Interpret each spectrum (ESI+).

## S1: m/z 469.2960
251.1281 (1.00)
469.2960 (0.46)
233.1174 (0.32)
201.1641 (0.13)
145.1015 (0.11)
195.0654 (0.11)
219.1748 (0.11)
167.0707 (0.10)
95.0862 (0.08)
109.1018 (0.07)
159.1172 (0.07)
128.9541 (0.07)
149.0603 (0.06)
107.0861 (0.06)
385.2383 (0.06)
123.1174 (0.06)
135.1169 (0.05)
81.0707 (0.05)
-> The ion is C29H41O5+. Estimated probability 0.92. RT 602 s.
Annotated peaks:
- m/z 81.0707 C6H9+
- m/z 95.0862 C7H11+
- m/z 107.0861 C8H11+
- m/z 109.1018 C8H13+
- m/z 123.1174 C9H15+
- m/z 135.1169 C10H15+
- m/z 145.1015 C11H13+
- m/z 149.0603 C9H9O2+
- m/z 159.1172 C12H15+
- m/z 167.0707 C9H11O3+
- m/z 195.0654 C10H11O4+
- m/z 201.1641 C15H21+
- m/z 219.1748 C15H23O+
- m/z 233.1174 C14H17O3+
- m/z 251.1281 C14H19O4+
- m/z 385.2383 C24H33O4+ (C5H8O lost)
- m/z 469.2960 C29H41O5+ (precursor)

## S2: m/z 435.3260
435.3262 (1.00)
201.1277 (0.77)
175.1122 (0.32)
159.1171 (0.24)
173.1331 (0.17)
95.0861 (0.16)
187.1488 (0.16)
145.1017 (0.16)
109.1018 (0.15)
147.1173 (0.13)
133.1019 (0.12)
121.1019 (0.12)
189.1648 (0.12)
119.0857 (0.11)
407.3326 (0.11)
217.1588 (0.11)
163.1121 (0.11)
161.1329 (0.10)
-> The ion is C30H43O2+. Estimated probability 0.98. RT 547 s.
Annotated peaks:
- m/z 95.0861 C7H11+
- m/z 109.1018 C8H13+
- m/z 119.0857 C9H11+
- m/z 121.1019 C9H13+
- m/z 133.1019 C10H13+
- m/z 145.1017 C11H13+
- m/z 147.1173 C11H15+
- m/z 159.1171 C12H15+
- m/z 161.1329 C12H17+
- m/z 163.1121 C11H15O+
- m/z 173.1331 C13H17+
- m/z 175.1122 C12H15O+
- m/z 187.1488 C14H19+
- m/z 189.1648 C14H21+
- m/z 201.1277 C14H17O+
- m/z 217.1588 C15H21O+
- m/z 407.3326 C29H43O+ (CO lost)
- m/z 435.3262 C30H43O2+ (precursor)

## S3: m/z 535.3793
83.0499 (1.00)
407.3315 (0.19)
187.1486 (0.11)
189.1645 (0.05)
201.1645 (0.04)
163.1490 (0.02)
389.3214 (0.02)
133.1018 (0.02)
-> The ion is C35H51O4+. Estimated probability 0.95. RT 548 s.
Annotated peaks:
- m/z 83.0499 C5H7O+
- m/z 187.1486 C14H19+
- m/z 189.1645 C14H21+
- m/z 201.1645 C15H21+
- m/z 407.3315 C29H43O+

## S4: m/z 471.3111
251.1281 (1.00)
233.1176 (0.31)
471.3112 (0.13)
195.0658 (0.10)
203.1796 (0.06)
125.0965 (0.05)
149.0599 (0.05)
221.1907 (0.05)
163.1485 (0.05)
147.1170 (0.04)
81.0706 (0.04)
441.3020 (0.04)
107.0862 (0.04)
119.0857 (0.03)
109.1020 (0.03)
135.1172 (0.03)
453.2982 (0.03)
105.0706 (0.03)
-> The ion is C29H43O5+. Estimated probability 1.00. RT 600 s.
Annotated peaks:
- m/z 125.0965 C8H13O+
- m/z 147.1170 C11H15+
- m/z 149.0599 C9H9O2+
- m/z 163.1485 C12H19+
- m/z 195.0658 C10H11O4+
- m/z 203.1796 C15H23+
- m/z 221.1907 C15H25O+
- m/z 233.1176 C14H17O3+
- m/z 251.1281 C14H19O4+
- m/z 471.3112 C29H43O5+ (precursor)

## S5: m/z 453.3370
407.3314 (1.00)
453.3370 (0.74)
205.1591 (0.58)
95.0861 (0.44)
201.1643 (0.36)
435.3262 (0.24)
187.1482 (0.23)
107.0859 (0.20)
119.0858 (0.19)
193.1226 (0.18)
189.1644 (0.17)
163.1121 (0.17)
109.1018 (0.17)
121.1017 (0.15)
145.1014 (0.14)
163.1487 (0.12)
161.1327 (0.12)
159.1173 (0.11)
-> The ion is C30H45O3+. Estimated probability 1.00. RT 555 s.
Annotated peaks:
- m/z 95.0861 C7H11+
- m/z 107.0859 C8H11+
- m/z 109.1018 C8H13+
- m/z 119.0858 C9H11+
- m/z 121.1017 C9H13+
- m/z 145.1014 C11H13+
- m/z 159.1173 C12H15+
- m/z 161.1327 C12H17+
- m/z 163.1121 C11H15O+
- m/z 163.1487 C12H19+
- m/z 187.1482 C14H19+
- m/z 189.1644 C14H21+
- m/z 193.1226 C12H17O2+
- m/z 201.1643 C15H21+
- m/z 205.1591 C14H21O+
- m/z 407.3314 C29H43O+ (CH2O2 lost)
- m/z 435.3262 C30H43O2+ (H2O lost)
- m/z 453.3370 C30H45O3+ (precursor)

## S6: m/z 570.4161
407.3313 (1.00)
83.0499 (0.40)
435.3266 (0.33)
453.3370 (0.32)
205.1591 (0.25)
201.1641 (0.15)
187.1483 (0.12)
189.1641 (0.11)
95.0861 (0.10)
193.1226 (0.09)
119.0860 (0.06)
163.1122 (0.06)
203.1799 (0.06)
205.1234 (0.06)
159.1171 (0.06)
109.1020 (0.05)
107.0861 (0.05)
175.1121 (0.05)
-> Likely formula C35H52O5 ([M+NH4]+, ion C35H56NO5+). Estimated probability 0.99. RT 548 s.
Annotated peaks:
- m/z 83.0499 C5H7O+
- m/z 95.0861 C7H11+
- m/z 107.0861 C8H11+
- m/z 109.1020 C8H13+
- m/z 119.0860 C9H11+
- m/z 159.1171 C12H15+
- m/z 163.1122 C11H15O+
- m/z 175.1121 C12H15O+
- m/z 187.1483 C14H19+
- m/z 189.1641 C14H21+
- m/z 193.1226 C12H17O2+
- m/z 201.1641 C15H21+
- m/z 203.1799 C15H23+
- m/z 205.1234 C13H17O2+
- m/z 205.1591 C14H21O+
- m/z 407.3313 C29H43O+
- m/z 435.3266 C30H43O2+
- m/z 453.3370 C30H45O3+
Ranked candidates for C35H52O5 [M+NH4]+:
- Lantadene B, CC(C)=CC(=O)OC1CC(C)(C)CC2C3=CCC4C5(C)CCC(=O)C(C)(C)C5CCC4(C)C3(C)CCC12C(=O)O 0.36
- Rehmannic acid, CC=C(C)C(=O)OC1CC(C)(C)CC2C3=CCC4C5(C)CCC(=O)C(C)(C)C5CCC4(C)C3(C)CCC12C(=O)O 0.18
- CC(C)=CC(=O)OC1CC2(C)C(=CCC3C4(C)CCC(=O)C(C)(C)C4CCC32C)C2CC(C)(C)CCC12C(=O)O 0.09
- none of these 0.37

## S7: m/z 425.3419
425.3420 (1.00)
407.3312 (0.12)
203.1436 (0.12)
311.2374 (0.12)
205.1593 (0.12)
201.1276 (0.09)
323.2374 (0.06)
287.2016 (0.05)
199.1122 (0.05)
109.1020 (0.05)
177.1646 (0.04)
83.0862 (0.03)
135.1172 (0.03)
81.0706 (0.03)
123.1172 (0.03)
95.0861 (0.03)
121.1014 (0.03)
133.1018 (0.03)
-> Likely formula C29H44O2 ([M+H]+, ion C29H45O2+). Estimated probability 0.73. RT 542 s.
Annotated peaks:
- m/z 81.0706 C6H9+
- m/z 83.0862 C6H11+
- m/z 95.0861 C7H11+
- m/z 109.1020 C8H13+
- m/z 121.1014 C9H13+
- m/z 123.1172 C9H15+
- m/z 133.1018 C10H13+
- m/z 135.1172 C10H15+
- m/z 177.1646 C13H21+
- m/z 199.1122 C14H15O+
- m/z 201.1276 C14H17O+
- m/z 203.1436 C14H19O+
- m/z 205.1593 C14H21O+
- m/z 287.2016 C19H27O2+
- m/z 311.2374 C22H31O+
- m/z 323.2374 C23H31O+
- m/z 407.3312 C29H43O+ (H2O lost)
- m/z 425.3420 C29H45O2+ (precursor)

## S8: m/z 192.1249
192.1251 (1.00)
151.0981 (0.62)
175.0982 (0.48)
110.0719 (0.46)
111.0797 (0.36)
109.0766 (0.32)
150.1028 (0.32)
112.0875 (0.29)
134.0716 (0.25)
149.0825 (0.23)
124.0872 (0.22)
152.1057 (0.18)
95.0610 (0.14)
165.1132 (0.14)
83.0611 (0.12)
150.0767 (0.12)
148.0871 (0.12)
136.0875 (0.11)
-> The ion is C9H14N5+. Estimated probability 1.00. RT 671 s.
Annotated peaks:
- m/z 83.0611 C4H7N2+
- m/z 95.0610 C5H7N2+ (C4H7N3 lost)
- m/z 109.0766 C6H9N2+ (C3H5N3 lost)
- m/z 110.0719 C5H8N3+ (C4H6N2 lost)
- m/z 112.0875 C5H10N3+ (C4H4N2 lost)
- m/z 124.0872 C6H10N3+ (C3H4N2 lost)
- m/z 134.0716 C7H8N3+ (C2H6N2 lost)
- m/z 136.0875 C7H10N3+ (C2H4N2 lost)
- m/z 148.0871 C8H10N3+ (CH4N2 lost)
- m/z 149.0825 C7H9N4+ (C2H5N lost)
- m/z 150.1028 C8H12N3+ (CH2N2 lost)
- m/z 151.0981 C7H11N4+ (C2H3N lost)
- m/z 152.1057 C7H12N4+•
- m/z 165.1132 C8H13N4+ (HCN lost)
- m/z 175.0982 C9H11N4+ (NH3 lost)
- m/z 192.1251 C9H14N5+ (precursor)

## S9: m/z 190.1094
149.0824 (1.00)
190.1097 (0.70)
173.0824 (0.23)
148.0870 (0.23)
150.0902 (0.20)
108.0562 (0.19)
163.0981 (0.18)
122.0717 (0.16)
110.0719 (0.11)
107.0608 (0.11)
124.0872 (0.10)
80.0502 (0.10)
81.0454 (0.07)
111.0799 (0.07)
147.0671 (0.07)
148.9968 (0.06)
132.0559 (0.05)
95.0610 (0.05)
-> The ion is C9H12N5+. Estimated probability 0.99. RT 681 s.
Annotated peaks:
- m/z 80.0502 C5H6N+
- m/z 81.0454 C4H5N2+
- m/z 95.0610 C5H7N2+ (C4H5N3 lost)
- m/z 107.0608 C6H7N2+ (C3H5N3 lost)
- m/z 108.0562 C5H6N3+ (C4H6N2 lost)
- m/z 110.0719 C5H8N3+ (C4H4N2 lost)
- m/z 122.0717 C6H8N3+ (C3H4N2 lost)
- m/z 124.0872 C6H10N3+ (C3H2N2 lost)
- m/z 132.0559 C7H6N3+ (C2H6N2 lost)
- m/z 147.0671 C7H7N4+ (C2H5N lost)
- m/z 148.0870 C8H10N3+ (CH2N2 lost)
- m/z 149.0824 C7H9N4+ (C2H3N lost)
- m/z 150.0902 C7H10N4+•
- m/z 163.0981 C8H11N4+ (HCN lost)
- m/z 173.0824 C9H9N4+ (NH3 lost)
- m/z 190.1097 C9H12N5+ (precursor)

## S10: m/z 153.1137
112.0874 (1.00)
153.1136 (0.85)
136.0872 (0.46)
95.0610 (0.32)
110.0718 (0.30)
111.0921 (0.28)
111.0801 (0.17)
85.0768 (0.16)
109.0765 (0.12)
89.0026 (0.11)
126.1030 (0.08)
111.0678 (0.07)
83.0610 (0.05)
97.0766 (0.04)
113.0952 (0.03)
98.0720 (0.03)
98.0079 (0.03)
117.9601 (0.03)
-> The ion is C7H13N4+. Estimated probability 1.00. RT 676 s.
Annotated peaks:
- m/z 83.0610 C4H7N2+ (C3H6N2 lost)
- m/z 85.0768 C4H9N2+ (C3H4N2 lost)
- m/z 95.0610 C5H7N2+ (C2H6N2 lost)
- m/z 97.0766 C5H9N2+ (C2H4N2 lost)
- m/z 109.0765 C6H9N2+ (CH4N2 lost)
- m/z 110.0718 C5H8N3+ (C2H5N lost)
- m/z 111.0678 C4H7N4+ (C3H6 lost)
- m/z 111.0921 C6H11N2+ (CH2N2 lost)
- m/z 112.0874 C5H10N3+ (C2H3N lost)
- m/z 126.1030 C6H12N3+ (HCN lost)
- m/z 136.0872 C7H10N3+ (NH3 lost)
- m/z 153.1136 C7H13N4+ (precursor)

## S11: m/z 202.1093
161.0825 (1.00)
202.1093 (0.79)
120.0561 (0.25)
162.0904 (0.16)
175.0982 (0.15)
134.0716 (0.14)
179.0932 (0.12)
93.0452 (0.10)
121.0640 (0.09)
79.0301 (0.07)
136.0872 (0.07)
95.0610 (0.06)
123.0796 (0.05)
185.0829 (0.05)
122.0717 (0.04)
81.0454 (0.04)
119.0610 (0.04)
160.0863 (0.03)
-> The ion is C10H12N5+. Estimated probability 0.99. RT 692 s.
Annotated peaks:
- m/z 79.0301 C4H3N2+
- m/z 93.0452 C5H5N2+
- m/z 95.0610 C5H7N2+
- m/z 120.0561 C6H6N3+ (C4H6N2 lost)
- m/z 122.0717 C6H8N3+ (C4H4N2 lost)
- m/z 134.0716 C7H8N3+ (C3H4N2 lost)
- m/z 136.0872 C7H10N3+ (C3H2N2 lost)
- m/z 161.0825 C8H9N4+ (C2H3N lost)
- m/z 162.0904 C8H10N4+•
- m/z 175.0982 C9H11N4+ (HCN lost)
- m/z 185.0829 C10H9N4+ (NH3 lost)
- m/z 202.1093 C10H12N5+ (precursor)

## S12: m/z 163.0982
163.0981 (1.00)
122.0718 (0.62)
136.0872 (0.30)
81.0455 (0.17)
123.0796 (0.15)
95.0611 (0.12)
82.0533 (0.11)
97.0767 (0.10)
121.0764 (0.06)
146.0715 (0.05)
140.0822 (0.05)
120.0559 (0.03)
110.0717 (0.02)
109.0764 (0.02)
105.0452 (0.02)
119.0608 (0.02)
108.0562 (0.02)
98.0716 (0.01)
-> The ion is C8H11N4+. Estimated probability 1.00. RT 659 s.
Annotated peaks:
- m/z 81.0455 C4H5N2+ (C4H6N2 lost)
- m/z 95.0611 C5H7N2+ (C3H4N2 lost)
- m/z 97.0767 C5H9N2+ (C3H2N2 lost)
- m/z 120.0559 C6H6N3+ (C2H5N lost)
- m/z 121.0764 C7H9N2+ (CH2N2 lost)
- m/z 122.0718 C6H8N3+ (C2H3N lost)
- m/z 123.0796 C6H9N3+•
- m/z 136.0872 C7H10N3+ (HCN lost)
- m/z 146.0715 C8H8N3+ (NH3 lost)
- m/z 163.0981 C8H11N4+ (precursor)

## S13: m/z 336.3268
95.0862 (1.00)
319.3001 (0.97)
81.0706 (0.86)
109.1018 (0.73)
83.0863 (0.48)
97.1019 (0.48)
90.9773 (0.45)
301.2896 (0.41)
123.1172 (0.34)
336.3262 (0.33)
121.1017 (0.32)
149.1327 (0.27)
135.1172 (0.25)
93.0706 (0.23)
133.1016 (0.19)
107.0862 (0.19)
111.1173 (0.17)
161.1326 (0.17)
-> Likely formula C22H41NO ([M+H]+, ion C22H42NO+). Estimated probability 0.94. RT 581 s.
Annotated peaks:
- m/z 81.0706 C6H9+
- m/z 83.0863 C6H11+
- m/z 93.0706 C7H9+
- m/z 95.0862 C7H11+
- m/z 97.1019 C7H13+
- m/z 107.0862 C8H11+
- m/z 109.1018 C8H13+
- m/z 111.1173 C8H15+
- m/z 121.1017 C9H13+
- m/z 123.1172 C9H15+
- m/z 133.1016 C10H13+
- m/z 135.1172 C10H15+
- m/z 149.1327 C11H17+
- m/z 161.1326 C12H17+
- m/z 301.2896 C22H37+ (H2O + NH3 lost)
- m/z 319.3001 C22H39O+ (NH3 lost)
- m/z 336.3262 C22H42NO+ (precursor)

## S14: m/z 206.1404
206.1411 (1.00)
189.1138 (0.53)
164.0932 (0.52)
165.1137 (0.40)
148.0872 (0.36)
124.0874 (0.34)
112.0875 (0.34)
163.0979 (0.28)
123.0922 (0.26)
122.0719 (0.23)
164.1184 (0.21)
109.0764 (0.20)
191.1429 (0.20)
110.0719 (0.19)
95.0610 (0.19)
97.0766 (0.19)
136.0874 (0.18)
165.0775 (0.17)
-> The ion is C10H16N5+. Estimated probability 0.97. RT 688 s.
Annotated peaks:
- m/z 95.0610 C5H7N2+
- m/z 97.0766 C5H9N2+
- m/z 109.0764 C6H9N2+ (C4H7N3 lost)
- m/z 110.0719 C5H8N3+ (C5H8N2 lost)
- m/z 112.0875 C5H10N3+ (C5H6N2 lost)
- m/z 122.0719 C6H8N3+ (C4H8N2 lost)
- m/z 123.0922 C7H11N2+ (C3H5N3 lost)
- m/z 124.0874 C6H10N3+ (C4H6N2 lost)
- m/z 136.0874 C7H10N3+ (C3H6N2 lost)
- m/z 148.0872 C8H10N3+ (C2H6N2 lost)
- m/z 163.0979 C8H11N4+ (C2H5N lost)
- m/z 164.0932 C7H10N5+ (C3H6 lost)
- m/z 164.1184 C9H14N3+ (CH2N2 lost)
- m/z 165.1137 C8H13N4+ (C2H3N lost)
- m/z 189.1138 C10H13N4+ (NH3 lost)
- m/z 206.1411 C10H16N5+ (precursor)

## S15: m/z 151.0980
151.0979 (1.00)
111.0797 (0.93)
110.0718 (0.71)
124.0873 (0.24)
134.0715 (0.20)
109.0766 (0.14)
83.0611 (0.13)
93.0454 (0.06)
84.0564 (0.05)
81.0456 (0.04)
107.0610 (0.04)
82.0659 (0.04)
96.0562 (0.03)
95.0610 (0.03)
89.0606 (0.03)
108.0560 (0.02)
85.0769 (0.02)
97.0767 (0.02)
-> The ion is C7H11N4+. Estimated probability 0.99. RT 671 s.
Annotated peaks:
- m/z 81.0456 C4H5N2+ (C3H6N2 lost)
- m/z 83.0611 C4H7N2+ (C3H4N2 lost)
- m/z 84.0564 C3H6N3+ (C4H5N lost)
- m/z 93.0454 C5H5N2+ (C2H6N2 lost)
- m/z 107.0610 C6H7N2+ (CH4N2 lost)
- m/z 109.0766 C6H9N2+ (CH2N2 lost)
- m/z 110.0718 C5H8N3+ (C2H3N lost)
- m/z 124.0873 C6H10N3+ (HCN lost)
- m/z 134.0715 C7H8N3+ (NH3 lost)
- m/z 151.0979 C7H11N4+ (precursor)

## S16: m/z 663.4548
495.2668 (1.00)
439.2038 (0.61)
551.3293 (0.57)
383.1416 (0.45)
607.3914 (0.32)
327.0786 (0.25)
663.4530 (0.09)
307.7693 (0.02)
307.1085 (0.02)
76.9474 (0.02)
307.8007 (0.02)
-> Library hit: Tris(2,4-di-tert-butylphenyl)phosphate; C42H63O4P; [M+H]+; CC(C)(C)c1ccc(OP(=O)(Oc2ccc(C(C)(C)C)cc2C(C)(C)C)Oc2ccc(C(C)(C)C)cc2C(C)(C)C)c(C(C)(C)C)c1. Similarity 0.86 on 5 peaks. RT 604 s.
Annotated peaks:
- m/z 383.1416 C22H24O4P+
- m/z 439.2038 C26H32O4P+
- m/z 495.2668 C30H40O4P+
- m/z 551.3293 C34H48O4P+
- m/z 607.3914 C38H56O4P+ (C4H8 lost)
- m/z 663.4530 C42H64O4P+ (precursor)

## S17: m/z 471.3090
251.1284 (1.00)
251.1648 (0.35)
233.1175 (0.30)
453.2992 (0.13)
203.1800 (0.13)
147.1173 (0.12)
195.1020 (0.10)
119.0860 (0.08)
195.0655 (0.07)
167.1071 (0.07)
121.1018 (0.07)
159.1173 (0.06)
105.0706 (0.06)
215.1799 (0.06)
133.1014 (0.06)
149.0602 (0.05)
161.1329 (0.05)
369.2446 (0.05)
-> The ion is C29H43O5+. Estimated probability 1.00. RT 567 s.
Annotated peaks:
- m/z 105.0706 C8H9+
- m/z 119.0860 C9H11+
- m/z 121.1018 C9H13+
- m/z 133.1014 C10H13+
- m/z 147.1173 C11H15+
- m/z 149.0602 C9H9O2+
- m/z 159.1173 C12H15+
- m/z 161.1329 C12H17+
- m/z 167.1071 C10H15O2+
- m/z 195.0655 C10H11O4+
- m/z 195.1020 C11H15O3+
- m/z 203.1800 C15H23+
- m/z 215.1799 C16H23+
- m/z 233.1175 C14H17O3+
- m/z 251.1284 C14H19O4+
- m/z 251.1648 C15H23O3+
- m/z 369.2446 C24H33O3+

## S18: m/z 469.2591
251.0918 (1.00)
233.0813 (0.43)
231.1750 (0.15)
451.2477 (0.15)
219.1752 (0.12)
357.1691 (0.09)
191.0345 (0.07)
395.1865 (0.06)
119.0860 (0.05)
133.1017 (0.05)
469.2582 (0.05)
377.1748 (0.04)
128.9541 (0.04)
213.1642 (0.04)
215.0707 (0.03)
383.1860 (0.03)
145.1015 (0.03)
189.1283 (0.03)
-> The ion is C28H37O6+. Estimated probability 0.99. RT 534 s.
Annotated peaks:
- m/z 119.0860 C9H11+
- m/z 133.1017 C10H13+
- m/z 191.0345 C10H7O4+
- m/z 219.1752 C15H23O+
- m/z 231.1750 C16H23O+
- m/z 233.0813 C13H13O4+
- m/z 251.0918 C13H15O5+
- m/z 395.1865 C24H27O5+ (C4H10O lost)
- m/z 469.2582 C28H37O6+ (precursor)
Ranked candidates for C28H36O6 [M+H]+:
- Eucalyptal C, C=C1CCC(=C(C)C)C2C3Oc4c(C=O)c(O)c(C=O)c(O)c4C(CC(C)C)C3(C)CCC12O 0.08
- C=C1CCC2C(C3C1CC(=O)C3(C)C(CC(C)C)c1c(O)c(C=O)c(O)c(C=O)c1O)C2(C)C 0.04
- C=C1CCC2C(C3Oc4c(C=O)c(O)c(C(=O)CC(C)C)c(O)c4CC3(C)CCC1=O)C2(C)C 0.03
- none of these 0.85

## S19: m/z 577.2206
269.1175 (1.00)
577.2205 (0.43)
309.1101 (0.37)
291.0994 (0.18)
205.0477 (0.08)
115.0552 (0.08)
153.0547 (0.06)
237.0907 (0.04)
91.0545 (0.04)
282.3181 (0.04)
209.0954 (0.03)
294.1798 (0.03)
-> Likely formula C34H34O7 ([M+Na]+, ion C34H34NaO7+). Estimated probability 0.96. RT 545 s.
Annotated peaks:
- m/z 91.0545 C7H7+
- m/z 115.0552 C9H7+
- m/z 153.0547 C8H9O3+
- m/z 205.0477 C9H10NaO4+
- m/z 269.1175 C17H17O3+
- m/z 291.0994 C17H16NaO3+
- m/z 309.1101 C17H18NaO4+
- m/z 577.2205 C34H34NaO7+ (precursor)
Ranked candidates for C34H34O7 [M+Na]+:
- COc1cc(OC)c2c(c1)OC(c1ccccc1)CC2OC1CC(c2ccccc2)Oc2cc(OC)cc(OC)c21 (in silico) 0.14
- COc1cc(O)c(C(C=Cc2ccccc2)OC(C=Cc2ccccc2)c2c(O)cc(OC)cc2OC)c(OC)c1 (in silico) 0.04
- none of these 0.82

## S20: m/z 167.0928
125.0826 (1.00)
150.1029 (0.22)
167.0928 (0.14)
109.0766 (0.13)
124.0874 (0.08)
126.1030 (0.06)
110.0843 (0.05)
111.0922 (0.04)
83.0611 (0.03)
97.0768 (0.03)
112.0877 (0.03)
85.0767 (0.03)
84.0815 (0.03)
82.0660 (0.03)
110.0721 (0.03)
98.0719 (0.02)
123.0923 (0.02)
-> Likely formula C7H10N4O ([M+H]+, ion C7H11N4O+). Likely class: Organonitrogen compounds. Estimated probability 0.90. RT 680 s.
Annotated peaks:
- m/z 109.0766 C6H9N2+ (CH2N2O lost)
- m/z 111.0922 C6H11N2+ (CN2O lost)
- m/z 124.0874 C6H10N3+ (HNCO lost)
- m/z 125.0826 C5H9N4+ (C2H2O lost)
- m/z 167.0928 C7H11N4O+ (precursor)
Ranked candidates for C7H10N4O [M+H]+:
- CC(=O)Nc1nc(C)nc(C)n1 (in silico) 0.09
- CC(=O)Nc1nnc(C)c(C)n1 (in silico) 0.05
- N-(4-amino-2-methylpyrimidin-5-yl)acetamide, CC(=O)Nc1cnc(C)nc1N 0.04
- none of these 0.82

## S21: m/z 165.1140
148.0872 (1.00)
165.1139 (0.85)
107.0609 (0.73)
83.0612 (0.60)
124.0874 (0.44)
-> The ion is C8H13N4+. Estimated probability 1.00. RT 528 s.
Annotated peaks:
- m/z 83.0612 C4H7N2+ (C4H6N2 lost)
- m/z 107.0609 C6H7N2+ (C2H6N2 lost)
- m/z 124.0874 C6H10N3+ (C2H3N lost)
- m/z 148.0872 C8H10N3+ (NH3 lost)
- m/z 165.1139 C8H13N4+ (precursor)

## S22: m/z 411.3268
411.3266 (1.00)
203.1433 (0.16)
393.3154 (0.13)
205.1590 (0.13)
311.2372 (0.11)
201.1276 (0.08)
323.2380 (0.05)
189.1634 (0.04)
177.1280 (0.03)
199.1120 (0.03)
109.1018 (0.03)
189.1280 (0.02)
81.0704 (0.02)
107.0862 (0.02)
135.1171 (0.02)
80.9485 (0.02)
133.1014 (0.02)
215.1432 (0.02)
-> The ion is C28H43O2+. Estimated probability 0.99. RT 519 s.
Annotated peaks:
- m/z 81.0704 C6H9+
- m/z 107.0862 C8H11+
- m/z 109.1018 C8H13+
- m/z 133.1014 C10H13+
- m/z 135.1171 C10H15+
- m/z 177.1280 C12H17O+
- m/z 189.1280 C13H17O+
- m/z 199.1120 C14H15O+
- m/z 201.1276 C14H17O+
- m/z 203.1433 C14H19O+
- m/z 205.1590 C14H21O+
- m/z 215.1432 C15H19O+
- m/z 311.2372 C22H31O+
- m/z 323.2380 C23H31O+ (C5H12O lost)
- m/z 393.3154 C28H41O+ (H2O lost)
- m/z 411.3266 C28H43O2+ (precursor)

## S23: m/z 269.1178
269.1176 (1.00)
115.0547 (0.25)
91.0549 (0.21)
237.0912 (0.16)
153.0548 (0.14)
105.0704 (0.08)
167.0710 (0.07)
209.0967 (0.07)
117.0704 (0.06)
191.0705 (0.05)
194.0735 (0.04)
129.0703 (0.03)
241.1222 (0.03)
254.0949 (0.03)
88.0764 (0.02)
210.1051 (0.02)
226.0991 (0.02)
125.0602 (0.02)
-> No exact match. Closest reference: Obtusaquinone, COC1=CC(=O)C(O)=CC1=CC=Cc1ccccc1 ([M+H]+ 255.1016), shifted by +14.0157 (+CH2). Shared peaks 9, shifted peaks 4. Formula C17H16O3, [M+H]+. Treat the relationship as a lead only. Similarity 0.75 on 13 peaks. RT 519 s.
Annotated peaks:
- m/z 91.0549 C7H7+
- m/z 105.0704 C8H9+
- m/z 115.0547 C9H7+
- m/z 117.0704 C9H9+
- m/z 125.0602 C7H9O2+
- m/z 129.0703 C10H9+
- m/z 153.0548 C8H9O3+
- m/z 167.0710 C9H11O3+
- m/z 194.0735 C14H10O+•
- m/z 209.0967 C15H13O+ (C2H4O2 lost)
- m/z 237.0912 C16H13O2+ (CH4O lost)
- m/z 254.0949 C16H14O3+•
- m/z 269.1176 C17H17O3+ (precursor)

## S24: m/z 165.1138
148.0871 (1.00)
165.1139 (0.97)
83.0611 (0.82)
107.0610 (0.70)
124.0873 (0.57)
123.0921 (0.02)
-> The ion is C8H13N4+. Estimated probability 1.00. RT 592 s.
Annotated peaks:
- m/z 83.0611 C4H7N2+ (C4H6N2 lost)
- m/z 107.0610 C6H7N2+ (C2H6N2 lost)
- m/z 124.0873 C6H10N3+ (C2H3N lost)
- m/z 148.0871 C8H10N3+ (NH3 lost)
- m/z 165.1139 C8H13N4+ (precursor)

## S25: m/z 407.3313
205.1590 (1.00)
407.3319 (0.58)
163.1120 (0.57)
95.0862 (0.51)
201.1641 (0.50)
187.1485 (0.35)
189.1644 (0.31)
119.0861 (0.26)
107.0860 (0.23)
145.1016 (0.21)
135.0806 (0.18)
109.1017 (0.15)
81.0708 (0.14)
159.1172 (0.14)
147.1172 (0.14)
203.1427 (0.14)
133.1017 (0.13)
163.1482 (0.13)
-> The ion is C29H43O+. Estimated probability 0.97. RT 548 s.
Annotated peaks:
- m/z 81.0708 C6H9+
- m/z 95.0862 C7H11+
- m/z 107.0860 C8H11+
- m/z 109.1017 C8H13+
- m/z 119.0861 C9H11+
- m/z 133.1017 C10H13+
- m/z 135.0806 C9H11O+
- m/z 145.1016 C11H13+
- m/z 147.1172 C11H15+
- m/z 159.1172 C12H15+
- m/z 163.1120 C11H15O+
- m/z 163.1482 C12H19+
- m/z 187.1485 C14H19+
- m/z 189.1644 C14H21+
- m/z 201.1641 C15H21+
- m/z 205.1590 C14H21O+
- m/z 407.3319 C29H43O+ (precursor)

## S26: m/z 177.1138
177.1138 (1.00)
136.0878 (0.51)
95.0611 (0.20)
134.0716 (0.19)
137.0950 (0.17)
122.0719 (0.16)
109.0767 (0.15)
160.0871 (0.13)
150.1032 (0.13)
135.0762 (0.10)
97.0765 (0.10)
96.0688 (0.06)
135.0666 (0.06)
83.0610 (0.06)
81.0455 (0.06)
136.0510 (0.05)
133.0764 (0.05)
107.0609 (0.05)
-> The ion is C9H13N4+. Estimated probability 1.00. RT 693 s.
Annotated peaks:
- m/z 81.0455 C4H5N2+ (C5H8N2 lost)
- m/z 83.0610 C4H7N2+ (C5H6N2 lost)
- m/z 95.0611 C5H7N2+ (C4H6N2 lost)
- m/z 97.0765 C5H9N2+ (C4H4N2 lost)
- m/z 107.0609 C6H7N2+ (C3H6N2 lost)
- m/z 109.0767 C6H9N2+ (C3H4N2 lost)
- m/z 122.0719 C6H8N3+ (C3H5N lost)
- m/z 133.0764 C8H9N2+ (CH4N2 lost)
- m/z 134.0716 C7H8N3+ (C2H5N lost)
- m/z 135.0666 C6H7N4+ (C3H6 lost)
- m/z 136.0878 C7H10N3+ (C2H3N lost)
- m/z 137.0950 C7H11N3+•
- m/z 150.1032 C8H12N3+ (HCN lost)
- m/z 160.0871 C9H10N3+ (NH3 lost)
- m/z 177.1138 C9H13N4+ (precursor)

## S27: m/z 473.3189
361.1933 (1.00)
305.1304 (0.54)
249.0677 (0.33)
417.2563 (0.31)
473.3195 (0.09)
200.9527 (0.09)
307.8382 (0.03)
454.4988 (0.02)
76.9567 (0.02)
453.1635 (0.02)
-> Likely formula C29H45O3P ([M+H]+, ion C29H46O3P+). Estimated probability 0.91. RT 628 s.
Annotated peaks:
- m/z 249.0677 C13H14O3P+
- m/z 305.1304 C17H22O3P+
- m/z 361.1933 C21H30O3P+
- m/z 417.2563 C25H38O3P+ (C4H8 lost)
- m/z 473.3195 C29H46O3P+ (precursor)
Ranked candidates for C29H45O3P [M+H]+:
- CC(C)(C)c1ccc(OP(C)(=O)Oc2ccc(C(C)(C)C)cc2C(C)(C)C)c(C(C)(C)C)c1 0.25
- bis(2,4-ditert-butylphenyl) methyl phosphite, COP(Oc1ccc(C(C)(C)C)cc1C(C)(C)C)Oc1ccc(C(C)(C)C)cc1C(C)(C)C 0.14
- Cc1cc(C(C)(C)C)c(OP(O)Oc2ccc(C(C)(C)C)cc2C(C)(C)C)c(C(C)(C)C)c1 0.11
- none of these 0.50

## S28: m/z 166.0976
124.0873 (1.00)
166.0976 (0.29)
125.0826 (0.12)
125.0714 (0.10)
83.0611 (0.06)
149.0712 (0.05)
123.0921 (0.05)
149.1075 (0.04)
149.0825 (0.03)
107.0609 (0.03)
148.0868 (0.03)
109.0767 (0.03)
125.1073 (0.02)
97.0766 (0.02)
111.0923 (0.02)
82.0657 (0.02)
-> Likely formula C8H11N3O ([M+H]+, ion C8H12N3O+). Estimated probability 0.87. RT 699 s.
Annotated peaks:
- m/z 83.0611 C4H7N2+ (C4H5NO lost)
- m/z 123.0921 C7H11N2+ (HNCO lost)
- m/z 124.0873 C6H10N3+ (C2H2O lost)
- m/z 125.0714 C6H9N2O+ (C2H3N lost)
- m/z 149.0712 C8H9N2O+ (NH3 lost)
- m/z 166.0976 C8H12N3O+ (precursor)
Ranked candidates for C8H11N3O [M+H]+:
- N-(2,5-dimethylpyrimidin-4-yl)acetamide, CC(=O)Nc1nc(C)ncc1C (in silico) 0.09
- CC(=O)Nc1cnc(C)nc1C (in silico) 0.04
- CC(=O)Nc1nc(C)cnc1C (in silico) 0.04
- none of these 0.83

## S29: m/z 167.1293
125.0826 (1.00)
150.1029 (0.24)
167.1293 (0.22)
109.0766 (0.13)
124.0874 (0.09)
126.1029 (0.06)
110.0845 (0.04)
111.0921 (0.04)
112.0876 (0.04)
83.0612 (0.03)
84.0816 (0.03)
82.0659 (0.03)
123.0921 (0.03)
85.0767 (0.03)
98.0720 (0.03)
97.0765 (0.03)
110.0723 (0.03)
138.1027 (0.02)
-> Likely formula C8H14N4 ([M+H]+, ion C8H15N4+). Estimated probability 0.89. RT 673 s.
Annotated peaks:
- m/z 109.0766 C6H9N2+ (C2H6N2 lost)
- m/z 111.0921 C6H11N2+ (C2H4N2 lost)
- m/z 124.0874 C6H10N3+ (C2H5N lost)
- m/z 125.0826 C5H9N4+ (C3H6 lost)
- m/z 126.1029 C6H12N3+ (C2H3N lost)
- m/z 150.1029 C8H12N3+ (NH3 lost)
- m/z 167.1293 C8H15N4+ (precursor)

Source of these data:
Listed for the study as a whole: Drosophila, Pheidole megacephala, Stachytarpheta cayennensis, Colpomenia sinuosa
Acquired on: Q Exactive
Latitude and longitude as deposited: 21.62 N, 158.01 W
Extract: methanol-water (7:3)
Method: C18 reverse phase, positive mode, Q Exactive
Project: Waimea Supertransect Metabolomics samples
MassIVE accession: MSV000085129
